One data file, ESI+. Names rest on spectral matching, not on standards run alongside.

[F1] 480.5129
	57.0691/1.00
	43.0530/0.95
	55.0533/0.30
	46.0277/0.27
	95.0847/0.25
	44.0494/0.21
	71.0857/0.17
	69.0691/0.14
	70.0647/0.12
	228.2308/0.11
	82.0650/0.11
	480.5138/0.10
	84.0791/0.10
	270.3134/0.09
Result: Ion C32H66NO+, likely [M+H]+ of C32H65NO; structure open. Confidence 0.94. tR 8.2 min.
Fragment ions: 480.5138 = C32H66NO+ precursor | 270.3134 = C18H40N+ | 228.2308 = C14H30NO+ | 95.0847 = C7H11+ | 82.0650 = C5H8N+ | 71.0857 = C5H11+ | 70.0647 = C4H8N+ | 69.0691 = C5H9+ | 57.0691 = C4H9+ | 55.0533 = C4H7+ | 46.0277 = CH4NO+ | 44.0494 = C2H6N+
Candidates for C32H65NO [M+H]+, with the chance of each: CCCCCCCCCCCCCCCCN(C=O)CCCCCCCCCCCCCCC (in silico) 0.16 | N-hexadecylhexadecanamide, CCCCCCCCCCCCCCCCNC(=O)CCCCCCCCCCCCCCC 0.03 | none of these 0.81

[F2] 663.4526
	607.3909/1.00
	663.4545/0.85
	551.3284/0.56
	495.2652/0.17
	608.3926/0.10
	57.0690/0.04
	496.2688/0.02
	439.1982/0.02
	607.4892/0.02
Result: Tentative: Tris(2,4-di-tert-butylphenyl)phosphate (C42H63O4P, [M+H]+), CC(C)(C)c1ccc(OP(=O)(Oc2ccc(C(C)(C)C)cc2C(C)(C)C)Oc2ccc(C(C)(C)C)cc2C(C)(C)C)c(C(C)(C)C)c1, or a close isomer. Class: Organic acids and derivatives > Organic phosphoric acids and derivatives. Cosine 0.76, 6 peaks. tR 7.5 min.
Fragment ions: 663.4545 = C42H64O4P+ precursor | 607.3909 = C38H56O4P+ (C4H8 lost) | 551.3284 = C34H48O4P+ | 495.2652 = C30H40O4P+

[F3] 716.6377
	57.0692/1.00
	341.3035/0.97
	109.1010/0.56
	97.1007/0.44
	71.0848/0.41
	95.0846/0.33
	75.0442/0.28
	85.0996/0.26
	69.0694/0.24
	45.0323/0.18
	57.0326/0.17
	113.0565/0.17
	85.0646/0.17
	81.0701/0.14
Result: Ion C42H86NO7+, likely [M+NH4]+ of C42H82O7; structure open. Confidence 0.96. tR 7.7 min.
Fragment ions: 341.3035 = C21H41O3+ | 109.1010 = C8H13+ | 97.1007 = C7H13+ | 95.0846 = C7H11+ | 85.0646 = C5H9O+ | 81.0701 = C6H9+ | 75.0442 = C3H7O2+ | 71.0848 = C5H11+ | 69.0694 = C5H9+ | 57.0692 = C4H9+ | 57.0326 = C3H5O+ | 45.0323 = C2H5O+
Candidates for C42H82O7 [M+NH4]+, with the chance of each: CCCCCCCCCCCCCCCCCC(=O)OCC(COCC(O)CO)OC(=O)CCCCCCCCCCCCCCCCC 0.16 | CCCCCCCCCCCCCCCCCC(=O)OCC(COC(=O)CCCCCCCCCCCCCCCCC)OCC(O)CO (in silico) 0.06 | CCCCCCCCCCCCCCCCCC(=O)OCC(O)COCC(CO)OC(=O)CCCCCCCCCCCCCCCCC 0.05 | CC(C)CCCCCCCCCCCCCCC(=O)OCC(O)COCC(O)COC(=O)CCCCCCCCCCCCCCC(C)C 0.05 | CCCCCCCCCCCCCCCCCC(=O)OCC(O)COCC(O)COC(=O)CCCCCCCCCCCCCCCCC 0.04 | none of these 0.64

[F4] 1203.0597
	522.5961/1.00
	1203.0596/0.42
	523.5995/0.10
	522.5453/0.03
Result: No confident match or formula. tR 7.4 min.

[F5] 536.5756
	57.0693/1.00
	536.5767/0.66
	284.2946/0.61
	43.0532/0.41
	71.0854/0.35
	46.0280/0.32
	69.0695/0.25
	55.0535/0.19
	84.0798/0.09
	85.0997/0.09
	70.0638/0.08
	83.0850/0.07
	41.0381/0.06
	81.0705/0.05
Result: Ion C36H74NO+, likely [M+H]+ of C36H73NO; structure open. Confidence 0.97. tR 9.4 min.
Fragment ions: 536.5767 = C36H74NO+ precursor | 284.2946 = C18H38NO+ | 84.0798 = C5H10N+ | 83.0850 = C6H11+ | 81.0705 = C6H9+ | 71.0854 = C5H11+ | 69.0695 = C5H9+ | 57.0693 = C4H9+ | 55.0535 = C4H7+ | 46.0280 = CH4NO+ | 43.0532 = C3H7+ | 41.0381 = C3H5+
Candidates for C36H73NO [M+H]+, with the chance of each: N-octadecyloctadecanamide, CCCCCCCCCCCCCCCCCCNC(=O)CCCCCCCCCCCCCCCCC 0.34 | N-octadecyloctadecan-1-imine oxide, CCCCCCCCCCCCCCCCCC=[N+]([O-])CCCCCCCCCCCCCCCCCC 0.07 | 16-methyl-N-(16-methylheptadecyl)heptadecanamide, CC(C)CCCCCCCCCCCCCCCNC(=O)CCCCCCCCCCCCCCC(C)C 0.05 | CCCCCCCCCCCCCCCCCCN(C=O)CCCCCCCCCCCCCCCCC (in silico) 0.04 | none of these 0.50

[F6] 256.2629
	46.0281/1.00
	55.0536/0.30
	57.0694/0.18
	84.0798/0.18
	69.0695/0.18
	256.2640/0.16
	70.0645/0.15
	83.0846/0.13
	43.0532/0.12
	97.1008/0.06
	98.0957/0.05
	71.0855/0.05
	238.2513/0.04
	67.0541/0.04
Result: Ion C16H34NO+, likely [M+H]+ of C16H33NO; structure open. Confidence 0.95. tR 6.5 min.
Fragment ions: 256.2640 = C16H34NO+ precursor | 238.2513 = C16H32N+ (H2O lost) | 98.0957 = C6H12N+ | 97.1008 = C7H13+ | 84.0798 = C5H10N+ | 83.0846 = C6H11+ | 71.0855 = C5H11+ | 70.0645 = C4H8N+ | 69.0695 = C5H9+ | 67.0541 = C5H7+ | 57.0694 = C4H9+ | 55.0536 = C4H7+ | 46.0281 = CH4NO+ | 43.0532 = C3H7+
Candidates for C16H33NO [M+H]+, with the chance of each: N-hexadecylidenehydroxylamine, CCCCCCCCCCCCCCCC=NO 0.06 | N-pentadecylmethanimine oxide, C=[N+]([O-])CCCCCCCCCCCCCCC 0.05 | none of these 0.89

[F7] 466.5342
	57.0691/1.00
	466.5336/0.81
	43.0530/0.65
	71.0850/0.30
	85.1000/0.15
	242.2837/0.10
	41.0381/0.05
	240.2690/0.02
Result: The ion is C32H68N+. Likely class: Organonitrogen compounds. Confidence 1.00. tR 7.1 min.
Fragment ions: 466.5336 = C32H68N+ precursor | 242.2837 = C16H36N+ | 85.1000 = C6H13+ | 71.0850 = C5H11+ | 57.0691 = C4H9+ | 41.0381 = C3H5+

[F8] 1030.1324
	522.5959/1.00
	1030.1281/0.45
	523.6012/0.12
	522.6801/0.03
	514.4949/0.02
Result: No confident match or formula. tR 9.1 min.

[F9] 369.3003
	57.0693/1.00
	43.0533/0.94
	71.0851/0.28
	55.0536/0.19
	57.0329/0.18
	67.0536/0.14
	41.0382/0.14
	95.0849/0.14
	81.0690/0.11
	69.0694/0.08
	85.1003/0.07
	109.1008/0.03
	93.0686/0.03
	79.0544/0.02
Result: The ion is C22H41O4+. Confidence 0.99. tR 6.7 min.
Fragment ions: 95.0849 = C7H11+ | 85.1003 = C6H13+ | 81.0690 = C6H9+ | 71.0851 = C5H11+ | 69.0694 = C5H9+ | 67.0536 = C5H7+ | 57.0693 = C4H9+ | 57.0329 = C3H5O+ | 55.0536 = C4H7+ | 43.0533 = C3H7+ | 41.0382 = C3H5+

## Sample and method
Organism or sample type: Phaeobacter piscinae
Acquired on: 6540 Q-TOF LC/MS
Study design: Phaeobacter piscinae S26 wild type was compared with a TDA-deficient tdaB deletion mutant grown stagnant in IOCG medium. Metabolomes were sampled at 17 h (exponential) and 72 h (stationary) to see how loss of TDA changes the secondary metabolome.
Strain: S26
Genome: PRJNA266107
Time: 17 h
Title: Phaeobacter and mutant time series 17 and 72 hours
Keywords: Marine, Bacteria, Phaeobacter, Tropodithietic acid
Repository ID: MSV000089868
